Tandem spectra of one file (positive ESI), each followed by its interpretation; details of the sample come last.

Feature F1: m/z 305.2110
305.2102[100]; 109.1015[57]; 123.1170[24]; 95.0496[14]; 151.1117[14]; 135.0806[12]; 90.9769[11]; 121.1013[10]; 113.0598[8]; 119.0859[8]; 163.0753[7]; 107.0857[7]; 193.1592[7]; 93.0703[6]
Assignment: Composition C19H29O3+; not identified further. Confidence 1.00. tR 10.4 min.
Peaks: m/z 93.0703 C7H9+; m/z 95.0496 C6H7O+; m/z 107.0857 C8H11+ (loss of C11H18O3); m/z 109.1015 C8H13+ (loss of C11H16O3); m/z 113.0598 C6H9O2+ (loss of C13H20O); m/z 119.0859 C9H11+ (loss of C10H18O3); m/z 121.1013 C9H13+ (loss of C10H16O3); m/z 123.1170 C9H15+ (loss of C10H14O3); m/z 135.0806 C9H11O+ (loss of C10H18O2); m/z 151.1117 C10H15O+ (loss of C9H14O2); m/z 163.0753 C10H11O2+ (loss of C9H18O); m/z 193.1592 C13H21O+ (loss of C6H8O2); m/z 305.2102 C19H29O3+ (precursor)

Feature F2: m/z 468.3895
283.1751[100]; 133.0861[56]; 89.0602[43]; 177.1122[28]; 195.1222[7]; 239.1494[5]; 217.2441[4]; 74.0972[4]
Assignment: C24H54NO7+; most likely C24H50O7 as [M+NH4]+. No structure assigned. Likely class: Organooxygen compounds. Confidence 0.93. tR 10.4 min.
Candidates for C24H50O7 [M+NH4]+, with the chance of each: Hexaethylene glycol monododecyl ether, CCCCCCCCCCCCOCCOCCOCCOCCOCCOCCO: 30%; CCCCCCCCCCC(C)OCCOCCOCCOCCOCCOCCO (in silico): 7%; CC(C)CC(C)CC(CC(C)C)OCCOCCOCCOCCOCCOCCO: 7%; none of these: 56%
Peaks: m/z 195.1222 C8H19O5+; m/z 239.1494 C10H23O6+; m/z 283.1751 C12H27O7+ (loss of C12H27N)

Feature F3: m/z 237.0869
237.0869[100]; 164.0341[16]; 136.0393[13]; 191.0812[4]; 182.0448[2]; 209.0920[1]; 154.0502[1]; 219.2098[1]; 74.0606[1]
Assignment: Tentative composition C11H13N2O4+. Confidence 0.76. tR 10.3 min.
Peaks: m/z 74.0606 C3H8NO+ (loss of C8H5NO3); m/z 136.0393 C7H6NO2+ (loss of C4H7NO2); m/z 154.0502 C7H8NO3+ (loss of C4H5NO); m/z 164.0341 C8H6NO3+ (loss of C3H7NO); m/z 182.0448 C8H8NO4+ (loss of C3H5N); m/z 191.0812 C10H11N2O2+ (loss of CH2O2); m/z 209.0920 C10H13N2O3+ (loss of CO); m/z 237.0869 C11H13N2O4+ (precursor)

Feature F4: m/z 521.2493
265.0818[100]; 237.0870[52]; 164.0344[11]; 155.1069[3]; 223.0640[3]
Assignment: [M+H]+ of Antimycin A3 (C26H36N2O9); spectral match. O(C(=O)CC(C)C)C1C(C)OC(=O)C(NC(=O)c2cccc(NC=O)c2O)C(C)OC(=O)C1CCCC. (Benzene and substituted derivatives). tR 10.4 min.
Peaks: m/z 155.1069 C9H15O2+; m/z 164.0344 C8H6NO3+; m/z 237.0870 C11H13N2O4+; m/z 265.0818 C12H13N2O5+

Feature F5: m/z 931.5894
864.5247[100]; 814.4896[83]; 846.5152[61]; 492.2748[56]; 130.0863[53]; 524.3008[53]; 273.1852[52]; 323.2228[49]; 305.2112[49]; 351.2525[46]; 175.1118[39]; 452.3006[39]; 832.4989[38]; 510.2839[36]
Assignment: C51H83N2O13+; most likely C51H79NO13 as [M+NH4]+. No structure assigned. Confidence 0.93. tR 10.4 min.
Candidates for C51H79NO13 [M+NH4]+, with the chance of each: Rapamycin, COC1CC2CCC(C)C(O)(O2)C(=O)C(=O)N2CCCCC2C(=O)OC(C(C)CC2CCC(O)C(OC)C2)CC(=O)C(C)C=C(C)C(O)C(OC)C(=O)C(C)CC(C)C=CC=CC=C1C: 14%; COCC(=O)C(C)CC(C)C=CC=CC=C(C)C(CC1CCC(C)C(O)(C(=O)C(=O)N2CCCCC2C(=O)OC(CC(=O)C(C)=CC(C)C=O)C(C)CC2CCC(O)C(OC)C2)O1)OC: 5%; COC(CC1CCC(C)C(O)(C(=O)C(=O)N2CCCCC2C(=O)O)O1)C(C)=CC=CC=CC(C)CC(C)C(=O)C(OC)C(O)C(C)=CC(C)C(=O)C=CC(C)CC1CCC(OC)C(O)C1: 3%; COC(CC1CCC(C)C(O)(C2(O)OC(=O)C3CCCCN3C2=O)O1)C(C)=CC=CC=CC(C)CC(C)C(=O)C(OC)C(O)C(C)=CC(C)C(=O)C=CC(C)CC1CCC(O)C(OC)C1: 3%; none of these: 75%
Peaks: m/z 130.0863 C6H12NO2+; m/z 175.1118 C12H15O+; m/z 273.1852 C18H25O2+; m/z 305.2112 C19H29O3+; m/z 323.2228 C19H31O4+; m/z 351.2525 C21H35O4+; m/z 452.3006 C25H42NO6+; m/z 492.2748 C30H38NO5+; m/z 510.2839 C27H42O9+•; m/z 524.3008 C31H42NO6+; m/z 814.4896 C49H68NO9+ (loss of C2H15NO4); m/z 832.4989 C49H70NO10+ (loss of C2H13NO3); m/z 846.5152 C50H72NO10+ (loss of CH11NO3); m/z 864.5247 C50H74NO11+ (loss of CH9NO2)

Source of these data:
MS platform: Q Exactive HF
Preparation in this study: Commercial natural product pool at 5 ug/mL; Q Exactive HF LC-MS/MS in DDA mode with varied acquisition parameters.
Run details: dose: 5 ug/mL; method: DDA, NCE 20; material: commercial natural products pool
Project: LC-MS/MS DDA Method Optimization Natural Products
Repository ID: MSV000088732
